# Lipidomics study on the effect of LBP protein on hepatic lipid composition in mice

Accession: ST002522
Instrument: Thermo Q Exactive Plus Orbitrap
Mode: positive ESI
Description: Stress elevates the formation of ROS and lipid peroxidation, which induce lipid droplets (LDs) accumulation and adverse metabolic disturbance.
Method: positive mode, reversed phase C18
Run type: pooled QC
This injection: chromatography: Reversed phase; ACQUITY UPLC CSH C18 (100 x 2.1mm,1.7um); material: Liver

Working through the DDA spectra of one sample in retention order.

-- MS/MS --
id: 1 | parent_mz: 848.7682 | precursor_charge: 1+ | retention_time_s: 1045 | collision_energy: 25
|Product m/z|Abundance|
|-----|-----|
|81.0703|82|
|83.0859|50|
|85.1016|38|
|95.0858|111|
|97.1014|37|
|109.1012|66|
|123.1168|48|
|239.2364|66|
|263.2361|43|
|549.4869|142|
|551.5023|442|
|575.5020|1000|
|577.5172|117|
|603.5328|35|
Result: triacylglycerol; TG 50:2; C53H98O6; [M+NH4]+.
Annotated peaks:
- 551.5023 C35H67O4+
- 549.4869 C35H65O4+
- 123.1168 C9H15+
- 109.1012 C8H13+
- 95.0858 C7H11+
- 83.0859 C6H11+
- 81.0703 C6H9+

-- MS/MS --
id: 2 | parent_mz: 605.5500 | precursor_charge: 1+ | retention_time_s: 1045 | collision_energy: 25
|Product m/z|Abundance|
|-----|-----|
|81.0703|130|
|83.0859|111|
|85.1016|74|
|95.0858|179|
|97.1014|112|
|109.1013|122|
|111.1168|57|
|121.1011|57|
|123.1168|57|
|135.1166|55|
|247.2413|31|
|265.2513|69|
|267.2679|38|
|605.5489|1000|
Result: The ion is C39H73O4+. Class: Glycerolipids.
Annotated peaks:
- 605.5489 precursor
- 267.2679 C18H35O+
- 135.1166 C10H15+
- 123.1168 C9H15+
- 121.1011 C9H13+
- 111.1168 C8H15+
- 109.1013 C8H13+
- 97.1014 C7H13+
- 95.0858 C7H11+
- 85.1016 C6H13+
- 83.0859 C6H11+
- 81.0703 C6H9+

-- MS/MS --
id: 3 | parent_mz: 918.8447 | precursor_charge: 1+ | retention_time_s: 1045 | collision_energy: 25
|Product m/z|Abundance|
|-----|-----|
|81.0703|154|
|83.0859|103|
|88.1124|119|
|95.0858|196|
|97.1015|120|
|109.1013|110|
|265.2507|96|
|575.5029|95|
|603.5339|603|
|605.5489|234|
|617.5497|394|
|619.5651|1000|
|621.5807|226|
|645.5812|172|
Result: The ion is C58H112NO6+. Class: Glycerolipids.
Annotated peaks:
- 645.5812 C42H77O4+
- 621.5807 C40H77O4+
- 619.5651 C40H75O4+
- 617.5497 C40H73O4+
- 603.5339 C39H71O4+
- 575.5029 C37H67O4+
- 109.1013 C8H13+
- 97.1015 C7H13+
- 95.0858 C7H11+
- 83.0859 C6H11+
- 81.0703 C6H9+

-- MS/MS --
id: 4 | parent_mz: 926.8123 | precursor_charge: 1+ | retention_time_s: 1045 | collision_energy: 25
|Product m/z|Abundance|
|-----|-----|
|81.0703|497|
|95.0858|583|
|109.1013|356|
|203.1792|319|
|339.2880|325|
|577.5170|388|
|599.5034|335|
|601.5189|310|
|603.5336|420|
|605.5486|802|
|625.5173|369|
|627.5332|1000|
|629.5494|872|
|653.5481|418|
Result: Lipid: TG 56:5 (C59H104O6, [M+NH4]+).
Annotated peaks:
- 629.5494 C41H73O4+
- 603.5336 C39H71O4+
- 601.5189 C39H69O4+
- 599.5034 C39H67O4+
- 203.1792 C15H23+
- 109.1013 C8H13+
- 95.0858 C7H11+
- 81.0703 C6H9+

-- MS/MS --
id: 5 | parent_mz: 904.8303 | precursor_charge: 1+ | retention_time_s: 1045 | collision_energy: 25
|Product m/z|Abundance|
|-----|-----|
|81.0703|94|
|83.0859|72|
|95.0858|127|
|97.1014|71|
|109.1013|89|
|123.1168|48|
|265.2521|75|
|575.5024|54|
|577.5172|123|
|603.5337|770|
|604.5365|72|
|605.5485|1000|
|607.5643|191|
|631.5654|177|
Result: Level 3: TG 54:2 | C57H106O6 | [M+NH4]+.
Annotated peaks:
- 631.5654 C41H75O4+
- 603.5337 C39H71O4+
- 575.5024 C37H67O4+
- 265.2521 C18H33O+
- 123.1168 C9H15+
- 109.1013 C8H13+
- 97.1014 C7H13+
- 95.0858 C7H11+
- 83.0859 C6H11+
- 81.0703 C6H9+

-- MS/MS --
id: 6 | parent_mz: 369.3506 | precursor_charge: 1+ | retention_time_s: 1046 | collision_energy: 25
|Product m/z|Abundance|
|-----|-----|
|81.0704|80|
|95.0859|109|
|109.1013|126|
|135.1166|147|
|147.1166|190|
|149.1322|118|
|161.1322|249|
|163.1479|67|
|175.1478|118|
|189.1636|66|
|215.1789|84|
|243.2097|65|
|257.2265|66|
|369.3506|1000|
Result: The ion is C27H45+. Class: Steroids and steroid derivatives.
Annotated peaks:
- 369.3506 precursor
- 257.2265 C19H29+
- 215.1789 C16H23+
- 189.1636 C14H21+
- 175.1478 C13H19+
- 163.1479 C12H19+
- 161.1322 C12H17+
- 149.1322 C11H17+
- 147.1166 C11H15+
- 135.1166 C10H15+
- 109.1013 C8H13+
- 95.0859 C7H11+
- 81.0704 C6H9+

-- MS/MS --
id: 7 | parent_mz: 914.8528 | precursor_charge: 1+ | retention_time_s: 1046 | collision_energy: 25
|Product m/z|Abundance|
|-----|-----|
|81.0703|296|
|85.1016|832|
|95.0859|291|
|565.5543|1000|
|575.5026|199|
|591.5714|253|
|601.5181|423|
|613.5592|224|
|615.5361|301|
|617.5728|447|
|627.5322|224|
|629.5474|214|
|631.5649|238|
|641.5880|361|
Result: The ion is C59H112NO5+. Class: Glycerolipids.
Annotated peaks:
- 641.5880 C43H77O3+
- 631.5649 C41H75O4+
- 617.5728 C40H75NO3+•
- 615.5361 C40H71O4+
- 613.5592 C41H73O3+
- 601.5181 C39H69O4+
- 591.5714 C39H75O3+
- 575.5026 C37H67O4+
- 565.5543 C37H73O3+
- 95.0859 C7H11+
- 85.1016 C6H13+
- 81.0703 C6H9+

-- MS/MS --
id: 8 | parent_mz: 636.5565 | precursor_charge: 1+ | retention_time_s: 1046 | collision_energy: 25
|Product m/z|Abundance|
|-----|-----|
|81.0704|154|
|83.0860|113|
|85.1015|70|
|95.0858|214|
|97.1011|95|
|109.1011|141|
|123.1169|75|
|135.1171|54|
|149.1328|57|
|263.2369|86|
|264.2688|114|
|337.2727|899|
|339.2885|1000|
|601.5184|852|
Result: Lipid: DG 18:1_18:2 (C39H70O5, [M+NH4]+).
Annotated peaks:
- 601.5184 C39H69O4+ (H2O + NH3 lost)
- 264.2688 C18H34N+
- 263.2369 C18H31O+
- 149.1328 C11H17+
- 135.1171 C10H15+
- 123.1169 C9H15+
- 109.1011 C8H13+
- 97.1011 C7H13+
- 95.0858 C7H11+
- 85.1015 C6H13+
- 83.0860 C6H11+
- 81.0704 C6H9+

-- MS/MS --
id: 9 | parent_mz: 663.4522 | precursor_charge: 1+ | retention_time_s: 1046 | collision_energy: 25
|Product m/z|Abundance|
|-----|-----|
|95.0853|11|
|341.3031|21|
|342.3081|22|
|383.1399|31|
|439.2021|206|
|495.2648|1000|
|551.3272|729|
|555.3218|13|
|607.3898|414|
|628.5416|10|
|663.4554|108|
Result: C42H63O4P, seen as [M+H]+. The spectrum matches Tris(2,4-di-tert-butylphenyl)phosphate, CC(C)(C)c1ccc(OP(=O)(Oc2ccc(C(C)(C)C)cc2C(C)(C)C)Oc2ccc(C(C)(C)C)cc2C(C)(C)C)c(C(C)(C)C)c1 (MSI level 2). Belongs to Organic phosphoric acids and derivatives.
Annotated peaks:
- 663.4554 precursor
- 607.3898 C38H56O4P+ (C4H8 lost)
- 551.3272 C34H48O4P+
- 495.2648 C30H40O4P+
- 383.1399 C22H24O4P+

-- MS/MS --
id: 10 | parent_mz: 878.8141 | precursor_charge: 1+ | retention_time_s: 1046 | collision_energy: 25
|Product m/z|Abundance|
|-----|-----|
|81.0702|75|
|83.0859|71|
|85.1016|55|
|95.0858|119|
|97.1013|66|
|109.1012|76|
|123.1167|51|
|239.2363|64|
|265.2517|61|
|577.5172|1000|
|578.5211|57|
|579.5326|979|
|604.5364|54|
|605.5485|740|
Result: triacylglycerol; TG 52:1; C55H104O6; [M+NH4]+.
Annotated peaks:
- 123.1167 C9H15+
- 109.1012 C8H13+
- 97.1013 C7H13+
- 95.0858 C7H11+
- 85.1016 C6H13+
- 83.0859 C6H11+
- 81.0702 C6H9+

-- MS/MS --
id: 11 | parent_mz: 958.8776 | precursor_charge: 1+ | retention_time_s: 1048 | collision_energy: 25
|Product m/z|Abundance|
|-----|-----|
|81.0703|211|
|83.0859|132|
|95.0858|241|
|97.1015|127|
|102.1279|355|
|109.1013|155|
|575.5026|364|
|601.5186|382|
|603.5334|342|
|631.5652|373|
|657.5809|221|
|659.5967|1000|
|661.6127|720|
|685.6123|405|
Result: The ion is C61H116NO6+. Class: Glycerolipids.
Annotated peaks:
- 685.6123 C45H81O4+
- 661.6127 C43H81O4+
- 659.5967 C43H79O4+
- 657.5809 C43H77O4+
- 631.5652 C41H75O4+
- 603.5334 C39H71O4+
- 601.5186 C39H69O4+
- 575.5026 C37H67O4+
- 109.1013 C8H13+
- 97.1015 C7H13+
- 95.0858 C7H11+
- 83.0859 C6H11+
- 81.0703 C6H9+

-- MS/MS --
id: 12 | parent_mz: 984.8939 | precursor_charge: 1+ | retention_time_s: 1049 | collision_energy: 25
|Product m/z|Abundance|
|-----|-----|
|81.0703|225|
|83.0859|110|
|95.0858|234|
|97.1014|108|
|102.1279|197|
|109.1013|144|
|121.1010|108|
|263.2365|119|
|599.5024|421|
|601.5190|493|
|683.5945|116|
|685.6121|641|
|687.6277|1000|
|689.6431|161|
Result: The ion is C63H118NO6+. Class: Glycerolipids.
Annotated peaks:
- 689.6431 C45H85O4+
- 687.6277 C45H83O4+
- 685.6121 C45H81O4+
- 601.5190 C39H69O4+
- 599.5024 C39H67O4+
- 263.2365 C18H31O+
- 121.1010 C9H13+
- 109.1013 C8H13+
- 97.1014 C7H13+
- 95.0858 C7H11+
- 83.0859 C6H11+
- 81.0703 C6H9+

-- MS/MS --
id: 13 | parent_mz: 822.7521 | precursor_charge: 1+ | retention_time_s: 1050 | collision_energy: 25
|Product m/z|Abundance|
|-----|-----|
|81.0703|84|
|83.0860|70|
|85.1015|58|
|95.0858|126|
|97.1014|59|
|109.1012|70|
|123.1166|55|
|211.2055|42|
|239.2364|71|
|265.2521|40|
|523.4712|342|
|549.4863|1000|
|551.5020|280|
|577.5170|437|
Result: Level 3: TG 48:1 | C51H96O6 | [M+NH4]+.
Annotated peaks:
- 523.4712 C33H63O4+
- 239.2364 C16H31O+
- 211.2055 C14H27O+
- 123.1166 C9H15+
- 109.1012 C8H13+
- 97.1014 C7H13+
- 95.0858 C7H11+
- 85.1015 C6H13+
- 83.0860 C6H11+
- 81.0703 C6H9+

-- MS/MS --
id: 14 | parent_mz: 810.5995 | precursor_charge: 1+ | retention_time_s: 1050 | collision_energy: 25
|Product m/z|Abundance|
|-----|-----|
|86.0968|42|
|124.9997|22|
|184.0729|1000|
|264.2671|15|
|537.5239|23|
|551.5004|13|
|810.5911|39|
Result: phosphatidylcholine; PC 38:4; C46H84NO8P; [M+H]+.
Annotated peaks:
- 184.0729 C5H15NO4P+
- 86.0968 C5H12N+

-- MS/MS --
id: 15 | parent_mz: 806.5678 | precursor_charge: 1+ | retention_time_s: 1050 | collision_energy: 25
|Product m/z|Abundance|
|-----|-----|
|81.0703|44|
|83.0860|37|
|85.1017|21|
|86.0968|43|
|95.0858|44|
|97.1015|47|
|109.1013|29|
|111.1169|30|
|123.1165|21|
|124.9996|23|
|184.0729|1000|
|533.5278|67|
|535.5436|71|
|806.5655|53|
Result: phosphatidylcholine; PC 38:6; C46H80NO8P; [M+H]+.
Annotated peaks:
- 806.5655 precursor
- 184.0729 C5H15NO4P+
- 97.1015 C7H13+
- 95.0858 C7H11+
- 86.0968 C5H12N+
- 81.0703 C6H9+

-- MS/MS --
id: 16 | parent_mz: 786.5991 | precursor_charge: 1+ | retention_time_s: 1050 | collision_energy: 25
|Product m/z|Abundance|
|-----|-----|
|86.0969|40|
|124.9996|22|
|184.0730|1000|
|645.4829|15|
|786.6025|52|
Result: The ion is C44H85NO8P+. Class: Glycerophospholipids.
Annotated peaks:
- 786.6025 precursor
- 184.0730 C5H15NO4P+

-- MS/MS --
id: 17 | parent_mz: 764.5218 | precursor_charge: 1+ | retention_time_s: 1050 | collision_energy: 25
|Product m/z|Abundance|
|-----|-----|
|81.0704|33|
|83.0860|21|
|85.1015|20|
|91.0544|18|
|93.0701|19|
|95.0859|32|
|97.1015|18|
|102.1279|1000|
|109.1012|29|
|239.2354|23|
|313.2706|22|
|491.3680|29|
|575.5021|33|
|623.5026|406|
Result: Level 3: PE 38:6 | C43H74NO8P | [M+H]+.
Annotated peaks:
- 102.1279 C6H16N+

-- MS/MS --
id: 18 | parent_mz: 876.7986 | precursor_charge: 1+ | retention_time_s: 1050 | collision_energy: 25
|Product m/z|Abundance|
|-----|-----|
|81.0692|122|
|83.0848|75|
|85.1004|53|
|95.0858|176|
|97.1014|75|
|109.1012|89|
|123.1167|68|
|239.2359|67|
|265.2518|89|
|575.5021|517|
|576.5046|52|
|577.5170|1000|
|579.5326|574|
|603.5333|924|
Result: Level 3: TG 52:2 | C55H102O6 | [M+NH4]+.
Annotated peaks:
- 575.5021 C37H67O4+
- 123.1167 C9H15+
- 109.1012 C8H13+
- 97.1014 C7H13+
- 95.0858 C7H11+
- 85.1004 C6H13+
- 83.0848 C6H11+
- 81.0692 C6H9+

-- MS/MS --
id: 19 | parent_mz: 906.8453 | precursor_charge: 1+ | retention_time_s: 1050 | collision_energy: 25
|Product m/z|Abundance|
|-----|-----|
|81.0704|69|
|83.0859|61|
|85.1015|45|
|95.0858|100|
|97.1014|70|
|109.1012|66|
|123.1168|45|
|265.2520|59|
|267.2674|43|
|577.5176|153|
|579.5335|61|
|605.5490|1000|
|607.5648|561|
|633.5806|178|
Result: Lipid: TG 54:1 (C57H108O6, [M+NH4]+).
Annotated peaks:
- 633.5806 C41H77O4+
- 607.5648 C39H75O4+
- 605.5490 C39H73O4+
- 579.5335 C37H71O4+
- 265.2520 C18H33O+
- 123.1168 C9H15+
- 109.1012 C8H13+
- 97.1014 C7H13+
- 95.0858 C7H11+
- 85.1015 C6H13+
- 83.0859 C6H11+
- 81.0704 C6H9+

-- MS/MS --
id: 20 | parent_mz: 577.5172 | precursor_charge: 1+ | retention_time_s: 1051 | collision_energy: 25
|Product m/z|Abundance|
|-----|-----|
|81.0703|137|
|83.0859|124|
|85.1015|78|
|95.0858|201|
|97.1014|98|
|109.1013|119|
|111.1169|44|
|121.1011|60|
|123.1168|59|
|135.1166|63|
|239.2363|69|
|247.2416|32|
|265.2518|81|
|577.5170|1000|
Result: The ion is C37H69O4+. Class: Glycerolipids.
Annotated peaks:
- 577.5170 precursor
- 247.2416 C18H31+
- 135.1166 C10H15+
- 123.1168 C9H15+
- 121.1011 C9H13+
- 111.1169 C8H15+
- 109.1013 C8H13+
- 97.1014 C7H13+
- 95.0858 C7H11+
- 85.1015 C6H13+
- 83.0859 C6H11+
- 81.0703 C6H9+

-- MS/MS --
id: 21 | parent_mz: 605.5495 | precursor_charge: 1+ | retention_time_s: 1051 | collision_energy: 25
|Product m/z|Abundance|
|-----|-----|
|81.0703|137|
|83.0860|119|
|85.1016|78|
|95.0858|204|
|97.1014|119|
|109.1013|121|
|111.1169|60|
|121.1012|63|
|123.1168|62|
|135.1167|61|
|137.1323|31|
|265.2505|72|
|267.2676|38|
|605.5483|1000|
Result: The ion is C39H73O4+. Class: Glycerolipids.
Annotated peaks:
- 605.5483 precursor
- 137.1323 C10H17+
- 135.1167 C10H15+
- 123.1168 C9H15+
- 121.1012 C9H13+
- 111.1169 C8H15+
- 109.1013 C8H13+
- 97.1014 C7H13+
- 95.0858 C7H11+
- 85.1016 C6H13+
- 83.0860 C6H11+
- 81.0703 C6H9+

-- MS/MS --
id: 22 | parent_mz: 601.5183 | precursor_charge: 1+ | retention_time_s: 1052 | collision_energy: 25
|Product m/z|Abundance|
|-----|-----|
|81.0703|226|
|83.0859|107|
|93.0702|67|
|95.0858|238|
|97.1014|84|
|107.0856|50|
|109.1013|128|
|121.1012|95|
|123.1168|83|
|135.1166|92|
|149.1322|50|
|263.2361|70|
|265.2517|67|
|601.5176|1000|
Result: C39H69O4+; most likely C39H70O5 as [M+H-H2O]+. No structure assigned. Class: Glycerolipids.
Annotated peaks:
- 601.5176 precursor
- 149.1322 C11H17+
- 135.1166 C10H15+
- 123.1168 C9H15+
- 121.1012 C9H13+
- 109.1013 C8H13+
- 107.0856 C8H11+
- 97.1014 C7H13+
- 95.0858 C7H11+
- 93.0702 C7H9+
- 83.0859 C6H11+
- 81.0703 C6H9+

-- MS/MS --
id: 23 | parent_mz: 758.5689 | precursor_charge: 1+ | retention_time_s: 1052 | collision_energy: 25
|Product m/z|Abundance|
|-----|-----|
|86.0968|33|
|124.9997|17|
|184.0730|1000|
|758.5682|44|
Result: Lipid PC 34:2 (C42H80NO8P, [M+H]+); chains and positions are not fixed.
Annotated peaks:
- 758.5682 precursor
- 184.0730 C5H15NO4P+

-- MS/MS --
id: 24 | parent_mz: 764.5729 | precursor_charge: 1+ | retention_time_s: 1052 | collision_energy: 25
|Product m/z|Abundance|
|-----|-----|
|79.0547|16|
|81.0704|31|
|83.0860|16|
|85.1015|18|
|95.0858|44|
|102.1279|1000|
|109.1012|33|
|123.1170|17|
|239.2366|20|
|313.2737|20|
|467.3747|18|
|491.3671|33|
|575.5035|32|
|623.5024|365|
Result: No annotation.

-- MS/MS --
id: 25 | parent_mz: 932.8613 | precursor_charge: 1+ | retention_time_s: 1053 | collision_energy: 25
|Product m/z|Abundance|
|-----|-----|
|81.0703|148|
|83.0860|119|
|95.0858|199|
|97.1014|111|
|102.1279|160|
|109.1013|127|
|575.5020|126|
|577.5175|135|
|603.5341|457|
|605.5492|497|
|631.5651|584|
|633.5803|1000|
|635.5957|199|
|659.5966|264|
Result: The ion is C59H114NO6+. Class: Glycerolipids.
Annotated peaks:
- 659.5966 C43H79O4+
- 633.5803 C41H77O4+
- 631.5651 C41H75O4+
- 605.5492 C39H73O4+
- 603.5341 C39H71O4+
- 109.1013 C8H13+
- 97.1014 C7H13+
- 95.0858 C7H11+
- 83.0860 C6H11+
- 81.0703 C6H9+

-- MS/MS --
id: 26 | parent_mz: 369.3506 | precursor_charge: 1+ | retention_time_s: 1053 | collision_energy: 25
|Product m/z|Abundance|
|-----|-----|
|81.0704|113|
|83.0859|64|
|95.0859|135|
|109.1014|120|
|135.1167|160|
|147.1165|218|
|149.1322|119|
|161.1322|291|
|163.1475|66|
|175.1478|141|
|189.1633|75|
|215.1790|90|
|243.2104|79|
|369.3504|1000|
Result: The ion is C27H45+. Class: Steroids and steroid derivatives.
Annotated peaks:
- 369.3504 precursor
- 243.2104 C18H27+
- 215.1790 C16H23+
- 189.1633 C14H21+
- 175.1478 C13H19+
- 163.1475 C12H19+
- 161.1322 C12H17+
- 149.1322 C11H17+
- 147.1165 C11H15+
- 135.1167 C10H15+
- 109.1014 C8H13+
- 95.0859 C7H11+
- 83.0859 C6H11+
- 81.0704 C6H9+

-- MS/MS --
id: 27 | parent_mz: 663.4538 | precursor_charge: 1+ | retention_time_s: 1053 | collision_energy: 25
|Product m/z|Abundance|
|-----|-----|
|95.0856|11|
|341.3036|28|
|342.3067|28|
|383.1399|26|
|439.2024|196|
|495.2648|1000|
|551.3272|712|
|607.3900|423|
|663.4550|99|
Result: Putatively Tris(2,4-di-tert-butylphenyl)phosphate (C42H63O4P, [M+H]+): c1(C(C)(C)C)ccc(OP(=O)(Oc2ccc(C(C)(C)C)cc2C(C)(C)C)Oc2ccc(C(C)(C)C)cc2C(C)(C)C)c(C(C)(C)C)c1. Class: Organic acids and derivatives > Organic phosphoric acids and derivatives.
Annotated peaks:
- 663.4550 precursor
- 607.3900 C38H56O4P+ (C4H8 lost)
- 551.3272 C34H48O4P+
- 495.2648 C30H40O4P+
- 439.2024 C26H32O4P+
- 383.1399 C22H24O4P+

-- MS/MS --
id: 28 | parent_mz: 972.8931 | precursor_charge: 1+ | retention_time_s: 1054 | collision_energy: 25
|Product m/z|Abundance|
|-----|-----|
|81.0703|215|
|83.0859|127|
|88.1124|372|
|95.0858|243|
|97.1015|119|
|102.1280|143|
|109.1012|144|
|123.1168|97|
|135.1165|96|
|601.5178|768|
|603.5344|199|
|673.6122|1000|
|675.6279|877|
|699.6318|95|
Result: The ion is C62H118NO6+. Class: Glycerolipids.
Annotated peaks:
- 699.6318 C46H83O4+
- 675.6279 C44H83O4+
- 673.6122 C44H81O4+
- 603.5344 C39H71O4+
- 601.5178 C39H69O4+
- 135.1165 C10H15+
- 123.1168 C9H15+
- 109.1012 C8H13+
- 97.1015 C7H13+
- 95.0858 C7H11+
- 83.0859 C6H11+
- 81.0703 C6H9+

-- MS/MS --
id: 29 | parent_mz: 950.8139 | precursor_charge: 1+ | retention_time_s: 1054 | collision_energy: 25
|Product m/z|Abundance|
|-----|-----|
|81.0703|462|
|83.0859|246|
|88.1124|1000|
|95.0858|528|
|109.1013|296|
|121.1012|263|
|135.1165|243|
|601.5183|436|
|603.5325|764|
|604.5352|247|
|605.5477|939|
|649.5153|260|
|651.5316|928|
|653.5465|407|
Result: The ion is C61H108NO6+. Class: Glycerolipids.
Annotated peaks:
- 601.5183 C39H69O4+
- 135.1165 C10H15+
- 121.1012 C9H13+
- 109.1013 C8H13+
- 95.0858 C7H11+
- 83.0859 C6H11+
- 81.0703 C6H9+

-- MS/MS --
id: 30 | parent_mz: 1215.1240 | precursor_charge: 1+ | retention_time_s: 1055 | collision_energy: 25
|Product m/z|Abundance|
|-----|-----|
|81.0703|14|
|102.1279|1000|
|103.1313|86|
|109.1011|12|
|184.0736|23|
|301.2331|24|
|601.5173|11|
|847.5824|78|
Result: Unknown.

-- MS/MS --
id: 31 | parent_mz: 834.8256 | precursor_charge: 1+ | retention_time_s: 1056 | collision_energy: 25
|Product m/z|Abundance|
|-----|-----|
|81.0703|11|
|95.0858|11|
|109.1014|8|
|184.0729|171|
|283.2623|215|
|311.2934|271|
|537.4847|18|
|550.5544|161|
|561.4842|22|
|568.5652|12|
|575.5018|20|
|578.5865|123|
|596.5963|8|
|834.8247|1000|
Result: Unassigned.

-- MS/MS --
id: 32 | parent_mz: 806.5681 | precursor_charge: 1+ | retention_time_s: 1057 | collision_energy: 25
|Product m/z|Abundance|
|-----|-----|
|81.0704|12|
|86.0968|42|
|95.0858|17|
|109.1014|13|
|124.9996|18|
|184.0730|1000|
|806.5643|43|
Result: PC 38:6, C46H80NO8P, [M+H]+; phosphatidylcholine by its class-specific fragments.
Annotated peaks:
- 806.5643 precursor
- 184.0730 C5H15NO4P+
- 86.0968 C5H12N+

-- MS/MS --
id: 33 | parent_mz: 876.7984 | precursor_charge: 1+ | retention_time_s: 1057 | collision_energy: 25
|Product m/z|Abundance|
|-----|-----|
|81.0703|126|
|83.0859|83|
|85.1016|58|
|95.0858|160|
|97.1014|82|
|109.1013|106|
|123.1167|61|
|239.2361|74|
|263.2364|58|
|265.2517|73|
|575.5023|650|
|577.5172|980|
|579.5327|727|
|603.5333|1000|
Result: Level 3: TG 52:2 | C55H102O6 | [M+NH4]+. Sum composition; the individual chains are not resolved.
Annotated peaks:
- 575.5023 C37H67O4+
- 263.2364 C18H31O+
- 123.1167 C9H15+
- 109.1013 C8H13+
- 97.1014 C7H13+
- 95.0858 C7H11+
- 85.1016 C6H13+
- 83.0859 C6H11+
- 81.0703 C6H9+
